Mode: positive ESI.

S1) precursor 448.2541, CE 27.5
strong (>30%): 251.164 [C15H23O3+] 165.091 [C10H13O2+] 95.050 [C6H7O+] 95.086 [C7H11+] 81.071 [C6H9+] 233.154 [C15H21O2+] 67.055 [C5H7+] 97.065 [C6H9O+] 119.086 [C9H11+] 301.159 151.076 [C9H11O2+]
medium (5-30%): 93.071 [C7H9+] 215.143 [C15H19O+] 109.102 [C8H13+] 264.124 79.055 [C6H7+] 133.102 [C10H13+] 85.029 [C4H5O2+] 105.070 [C8H9+] 55.055 [C4H7+] 107.086 [C8H11+] 285.101 91.055 [C7H7+] 121.101 [C9H13+] 69.034 [C4H5O+] 187.148 [C14H19+] 83.050 [C5H7O+] 81.034 [C5H5O+] 135.117 [C10H15+] 262.107 139.039 [C7H7O3+] 147.117 [C11H15+] 109.065 [C7H9O+] 111.044 [C6H7O2+] 159.117 [C12H15+] 87.045 [C4H7O2+]
Call: Ion C21H38NO9+, likely [M+NH4]+ of C21H34O9; structure open. Confidence 0.98.

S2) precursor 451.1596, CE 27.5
strong (>30%): 163.039 [C9H7O3+] 259.096 [C15H15O4+]
medium (5-30%): 69.071 [C5H9+] 97.065 [C6H9O+] 135.044 [C8H7O2+] 145.028 [C9H5O2+] 117.034 [C8H5O+] 79.055 [C6H7+] 89.039 [C7H5+]
weak (<5%): 134.036 241.087 [C15H13O3+] 107.049 217.050 260.100 67.055 83.050 162.031 137.059 95.050 289.141 55.019 95.086 133.029 161.023 191.033 81.070 147.044 164.043
Call: Ion C22H27O10+, likely [M+H]+ of C22H26O10; structure open. Confidence 0.71.

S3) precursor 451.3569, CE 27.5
strong (>30%): 451.358 [precursor] 95.086 [C7H11+] 81.071 [C6H9+] 419.331 [C30H43O+] 109.102 [C8H13+] 69.071 [C5H9+] 119.086 [C9H11+] 105.070 [C8H9+] 107.086 [C8H11+] 145.101 [C11H13+]
medium (5-30%): 157.102 [C12H13+] 93.070 [C7H9+] 133.101 [C10H13+] 121.101 [C9H13+] 169.101 [C13H13+] 131.086 [C10H11+] 67.055 [C5H7+] 171.117 [C13H15+] 401.320 [C30H41+] 159.117 [C12H15+] 55.055 [C4H7+] 197.133 [C15H17+] 143.086 [C11H11+] 183.117 [C14H15+] 79.055 [C6H7+] 83.086 [C6H11+] 185.133 [C14H17+] 195.117 [C15H15+] 147.117 [C11H15+] 91.055 [C7H7+] 211.148 [C16H19+] 281.227 [C21H29+] 97.065 [C6H9O+] 135.117 [C10H15+] 155.085 [C12H11+] 181.101 [C14H13+]
Call: The ion is C31H47O2+. Confidence 1.00.

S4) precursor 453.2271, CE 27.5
strong (>30%): 435.217 [C27H31O5+] 107.050 [C7H7O+] 453.228 [precursor] 149.096 [C10H13O+] 292.203 [C18H28O3+•] 95.050 [C6H7O+] 79.055 [C6H7+] 263.165 [C16H23O3+]
medium (5-30%): 69.071 [C5H9+] 93.071 [C7H9+] 161.023 [C9H5O3+] 67.055 [C5H7+] 121.065 [C8H9O+] 81.071 [C6H9+] 91.055 [C7H7+] 107.086 [C8H11+] 81.034 [C5H5O+] 105.070 [C8H9+] 95.086 [C7H11+] 119.086 [C9H11+] 135.081 [C9H11O+] 121.102 [C9H13+] 131.086 [C10H11+] 275.200 133.029 [C8H5O2+] 123.081 [C8H11O+] 117.070 [C9H9+] 293.211 55.055 [C4H7+] 173.024 133.065 [C9H9O+] 133.101 [C10H13+] 145.102 [C11H13+] 83.050 [C5H7O+] 82.042 97.065 [C6H9O+]
Call: The ion is C27H33O6+. Confidence 0.99.

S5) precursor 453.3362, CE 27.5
strong (>30%): 453.336 [precursor] 205.159 [C14H21O+] 229.159 [C16H21O+] 233.154 [C15H21O2+] 163.112 [C11H15O+]
medium (5-30%): 435.326 [C30H43O2+] 215.143 [C15H19O+] 119.086 [C9H11+] 121.101 [C9H13+] 145.101 [C11H13+] 107.086 [C8H11+] 247.169 [C16H23O2+] 95.086 [C7H11+] 187.148 [C14H19+] 93.070 [C7H9+] 125.060 [C7H9O2+] 81.071 [C6H9+] 175.112 [C12H15O+] 105.070 [C8H9+] 133.101 [C10H13+] 109.102 [C8H13+] 147.117 [C11H15+] 139.075 [C8H11O2+] 187.111 [C13H15O+] 189.164 [C14H21+] 91.055 [C7H7+]
weak (<5%): 79.055 [C6H7+] 67.055 [C5H7+] 69.071 [C5H9+] 161.132 [C12H17+] 191.107 [C12H15O2+] 159.117 [C12H15+] 173.096 [C12H13O+] 149.096 [C10H13O+] 243.175 [C17H23O+] 131.086 [C10H11+]
Call: The ion is C30H45O3+. Confidence 0.92.

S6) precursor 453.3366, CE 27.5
strong (>30%): 453.337 [precursor] 107.086 [C8H11+] 95.086 [C7H11+] 67.055 [C5H7+] 93.070 [C7H9+] 81.071 [C6H9+] 79.055 [C6H7+] 119.086 [C9H11+] 109.102 [C8H13+] 105.070 [C8H9+] 435.326 [C30H43O2+] 91.055 [C7H7+] 69.071 [C5H9+] 133.101 [C10H13+] 121.101 [C9H13+] 291.195 107.050 [C7H7O+] 157.101 [C12H13+] 131.086 [C10H11+] 55.055 [C4H7+] 145.101 [C11H13+] 171.117 [C13H15+] 143.086 [C11H11+] 159.117 [C12H15+]
medium (5-30%): 417.207 81.034 [C5H5O+] 149.096 [C10H13O+] 163.039 [C9H7O3+] 183.117 [C14H15+] 95.050 [C6H7O+] 147.117 [C11H15+] 117.070 [C9H9+] 187.039 [C11H7O3+] 435.217 197.133 [C15H17+] 169.101 [C13H13+]
Call: The ion is C30H45O3+. Confidence 1.00.

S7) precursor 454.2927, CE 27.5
strong (>30%): 313.274 [C19H37O3+]
medium (5-30%): 62.061 [C2H8NO+] 57.071 [C4H9+] 71.086 [C5H11+] 282.279 [C18H36NO+] 95.086 [C7H11+] 85.102 [C6H13+] 155.010 [C3H8O5P+] 81.071 [C6H9+] 98.985 [H4O4P+] 393.240 [C19H38O6P+]
weak (<5%): 83.086 [C6H11+] 69.071 [C5H9+] 67.055 [C5H7+] 109.102 [C8H13+] 57.034 55.055 216.063 239.237 97.102 314.278 436.283 124.016 198.053
Call: [M+H]+ of LPE 16:0, C21H44NO7P (rule-based lipid annotation).

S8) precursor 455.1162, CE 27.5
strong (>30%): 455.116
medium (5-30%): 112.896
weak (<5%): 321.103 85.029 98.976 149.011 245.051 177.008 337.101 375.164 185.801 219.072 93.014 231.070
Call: No confident match or formula.

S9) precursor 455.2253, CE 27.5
strong (>30%): 293.172 [C15H26NaO4+] 455.225 [precursor]
weak (<5%): 165.091 294.177 81.071 70.066 107.085 67.055 70.010 93.070 95.086 105.070 109.101 121.101 119.085 84.081
Call: Ion C21H36NaO9+, likely [M+Na]+ of C21H36O9; structure open. Confidence 0.98.

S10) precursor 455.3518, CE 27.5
strong (>30%): 455.352 [precursor]
medium (5-30%): 151.112 [C10H15O+] 107.086 [C8H11+] 119.086 [C9H11+] 133.101 [C10H13+] 95.086 [C7H11+] 121.101 [C9H13+] 145.101 [C11H13+] 267.211 [C20H27+] 105.070 [C8H9+] 131.085 [C10H11+] 93.071 [C7H9+] 161.133 [C12H17+] 171.117 [C13H15+] 157.101 [C12H13+] 109.102 [C8H13+] 123.117 [C9H15+] 81.070 [C6H9+] 159.117 [C12H15+] 197.133 [C15H17+] 419.332 [C30H43O+] 173.133 [C13H17+]
weak (<5%): 183.117 [C14H15+] 153.127 [C10H17O+] 179.143 [C12H19O+] 251.179 [C19H23+] 135.117 [C10H15+] 69.071 [C5H9+] 91.055 [C7H7+] 143.086 [C11H11+] 79.055 [C6H7+] 253.195 [C19H25+] 185.133 [C14H17+] 147.117 [C11H15+] 55.055 [C4H7+] 67.055 [C5H7+]
Call: Ion C30H47O3+, likely [M+H]+ of C30H46O3; structure open. Confidence 0.85.
Structure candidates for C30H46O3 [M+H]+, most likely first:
  0.14 Seocalcitol, C=C1C(=CC=C2CCCC3(C)C2CCC3C(C)C=CC=CC(O)(CC)CC)CC(O)CC1O
  0.86 none of these

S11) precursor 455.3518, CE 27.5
strong (>30%): 455.351 [precursor] 55.055 [C4H7+] 81.071 [C6H9+] 111.081 [C7H11O+] 107.086 [C8H11+] 97.102 [C7H13+] 93.070 [C7H9+] 119.086 [C9H11+] 105.070 [C8H9+] 67.055 [C5H7+] 95.086 [C7H11+] 125.096 [C8H13O+] 91.055 [C7H7+] 211.132 79.055 [C6H7+] 437.342 [C30H45O2+] 193.122 [C12H17O2+] 83.086 [C6H11+] 109.101 [C8H13+] 81.034 [C5H5O+] 159.117 [C12H15+] 145.101 [C11H13+] 121.101 [C9H13+] 133.101 [C10H13+] 189.112 131.086 [C10H11+] 157.101 [C12H13+] 69.071 [C5H9+] 147.117 [C11H15+] 95.050 [C6H7O+] 419.332 [C30H43O+] 135.117 [C10H15+]
medium (5-30%): 143.086 [C11H11+] 227.128 85.029 [C4H5O2+] 173.132 [C13H17+]
Call: The ion is C30H47O3+. Confidence 1.00.

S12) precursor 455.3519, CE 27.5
strong (>30%): 425.341 455.353 [precursor] 95.086 [C7H11+] 107.086 [C8H11+] 81.071 [C6H9+] 407.330 121.101 [C9H13+] 109.101 [C8H13+] 93.070 [C7H9+] 67.055 [C5H7+] 157.101 [C12H13+] 119.086 [C9H11+] 105.070 [C8H9+] 437.342 [C30H45O2+] 149.132 [C11H17+] 169.101 [C13H13+] 143.086 [C11H11+] 253.195 69.071 [C5H9+] 419.331 [C30H43O+]
medium (5-30%): 133.101 [C10H13+] 135.117 [C10H15+] 183.117 [C14H15+] 55.055 171.117 [C13H15+] 173.132 [C13H17+] 145.101 [C11H13+] 131.086 [C10H11+] 389.321 79.055 [C6H7+] 91.055 [C7H7+] 251.180 159.117 [C12H15+] 123.117 [C9H15+] 155.086 [C12H11+] 213.164 [C16H21+]
Call: Level 3: related to the [M+H-H2O]+ ion of Panaxatriol, CC1(C)CCCC(C)(C2CCC3(C)C2C(O)CC2C4(C)CCC(O)C(C)(C)C4C(O)CC23C)O1, with -H4 (-4.0313 Da). Ion formula C30H47O3+. The link is tentative.

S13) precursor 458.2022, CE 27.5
strong (>30%): 176.107 [C11H14NO+] 208.133 [C12H18NO2+] 164.107 [C10H14NO+] 236.128 [C13H18NO3+] 398.181 [C19H28NO8+]
medium (5-30%): 296.149 [C15H22NO5+] 264.123 [C14H18NO4+] 85.029 [C4H5O2+] 426.176 [C20H28NO9+] 162.091 [C10H12NO+] 161.084 69.034 [C4H5O+] 458.199 [precursor] 370.185 178.123 [C11H16NO+]
weak (<5%): 97.029 [C5H5O2+] 121.065 [C8H9O+] 81.034 [C5H5O+] 149.084 86.097 148.075 70.066 91.055 148.112 326.161 105.070 127.039 132.081 72.081 84.081 131.086 93.070 136.076 177.111 109.028 137.083
Call: Ion C21H32NO10+, likely [M+H]+ of C21H31NO10; structure open. Confidence 0.97.

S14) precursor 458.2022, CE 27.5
strong (>30%): 176.107 [C11H14NO+] 208.133 [C12H18NO2+] 164.107 [C10H14NO+] 236.128 [C13H18NO3+] 398.181 [C19H28NO8+]
medium (5-30%): 296.149 [C15H22NO5+] 264.123 [C14H18NO4+] 85.029 [C4H5O2+] 426.176 [C20H28NO9+] 162.091 [C10H12NO+] 161.084 69.034 [C4H5O+] 458.199 [precursor] 370.185 178.123 [C11H16NO+]
weak (<5%): 97.029 [C5H5O2+] 121.065 [C8H9O+] 81.034 [C5H5O+] 149.084 86.097 148.075 70.066 91.055 148.112 326.161 105.070 127.039 132.081 72.081 84.081 131.086 93.070 136.076 177.111 109.028 137.083
Call: Ion C21H32NO10+, likely [M+H]+ of C21H31NO10; structure open. Class: Organooxygen compounds. Confidence 0.97.

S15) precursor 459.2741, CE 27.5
strong (>30%): 459.274 [precursor] 81.034 [C5H5O+] 193.122 [C12H17O2+] 91.055 [C7H7+] 79.055 [C6H7+] 367.226 95.050 [C6H7O+] 385.237 [C24H33O4+]
medium (5-30%): 67.055 [C5H7+] 81.071 [C6H9+] 105.070 [C8H9+] 55.055 [C4H7+] 83.086 [C6H11+] 145.065 [C10H9O+] 93.070 [C7H9+] 129.070 [C10H9+] 273.148 [C17H21O3+] 119.086 [C9H11+] 131.086 [C10H11+] 107.050 [C7H7O+] 157.101 [C12H13+] 97.102 [C7H13+] 95.086 [C7H11+] 107.086 [C8H11+] 349.216 [C24H29O2+] 121.065 [C8H9O+] 175.112 [C12H15O+] 69.071 [C5H9+] 121.101 [C9H13+] 147.117 [C11H15+] 109.101 [C8H13+] 125.096 [C8H13O+] 117.070 [C9H9+] 111.081 [C7H11O+] 133.101 [C10H13+] 133.065 [C9H9O+]
Call: The ion is C27H39O6+. Confidence 0.94.

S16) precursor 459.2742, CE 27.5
strong (>30%): 459.274 [precursor] 215.143 [C15H19O+] 55.055 [C4H7+] 441.263 79.055 [C6H7+] 97.102 [C7H13+] 117.070 [C9H9+] 67.055 [C5H7+] 81.071 [C6H9+] 91.055 [C7H7+] 131.086 [C10H11+] 125.096 [C8H13O+] 105.070 [C8H9+] 367.227 [C24H31O3+] 107.086 [C8H11+] 83.086 [C6H11+] 227.127 189.112 [C9H17O4+] 93.070 [C7H9+] 385.237 95.086 [C7H11+]
medium (5-30%): 129.070 [C10H9+] 103.055 [C8H7+] 197.132 [C15H17+] 69.071 [C5H9+] 119.086 [C9H11+] 349.217 [C24H29O2+] 143.085 [C11H11+] 155.085 [C12H11+] 145.101 [C11H13+] 145.065 [C10H9O+] 187.148 [C14H19+] 109.102 [C8H13+] 141.070 [C11H9+] 133.065 [C9H9O+] 135.081 [C9H11O+]
Call: The ion is C27H39O6+. Confidence 0.95.

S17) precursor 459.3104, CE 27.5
strong (>30%): 151.075 [C9H11O2+] 97.102 [C7H13+] 55.055 [C4H7+] 143.107 [C8H15O2+]
medium (5-30%): 191.107 [C12H15O2+] 81.071 [C6H9+] 95.086 [C7H11+] 69.071 [C5H9+] 125.096 [C8H13O+] 67.055 [C5H7+] 123.081 [C8H11O+] 177.091 [C11H13O2+] 109.102 [C8H13+] 93.070 [C7H9+] 91.055 [C7H7+] 105.070 [C8H9+] 97.065 [C6H9O+] 79.055 [C6H7+] 95.050 [C6H7O+] 107.086 [C8H11+] 205.123 [C13H17O2+] 81.034 [C5H5O+] 189.112 [C9H17O4+] 441.298 121.101 [C9H13+] 119.086 [C9H11+] 135.081 [C9H11O+] 165.091 [C10H13O2+] 367.226 385.236 83.086 [C6H11+] 131.086 [C10H11+] 175.112 [C12H15O+] 123.117 [C9H15+] 139.112 [C9H15O+] 133.101 [C10H13+]
Call: The ion is C28H43O5+. Confidence 0.99.

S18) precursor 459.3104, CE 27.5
strong (>30%): 151.075 [C9H11O2+] 97.102 [C7H13+] 55.055 [C4H7+] 143.107 [C8H15O2+]
medium (5-30%): 191.107 [C12H15O2+] 81.071 [C6H9+] 95.086 [C7H11+] 69.071 [C5H9+] 125.096 [C8H13O+] 67.055 [C5H7+] 123.081 [C8H11O+] 177.091 [C11H13O2+] 109.102 [C8H13+] 93.070 [C7H9+] 91.055 [C7H7+] 105.070 [C8H9+] 97.065 [C6H9O+] 79.055 [C6H7+] 95.050 [C6H7O+] 107.086 [C8H11+] 205.123 [C13H17O2+] 81.034 [C5H5O+] 189.112 [C9H17O4+] 441.298 121.101 [C9H13+] 119.086 [C9H11+] 135.081 [C9H11O+] 165.091 [C10H13O2+] 367.226 385.236 83.086 [C6H11+] 131.086 [C10H11+] 175.112 [C12H15O+] 123.117 [C9H15+] 139.112 [C9H15O+] 133.101 [C10H13+]
Call: The ion is C28H43O5+. Confidence 0.99.

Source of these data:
Study organism: Hydrangea macrophylla
Mass spectrometer: Q Exactive
Project: Reference metabolome of Hydrangea macrophylla, several tissues, redundant spectra removed
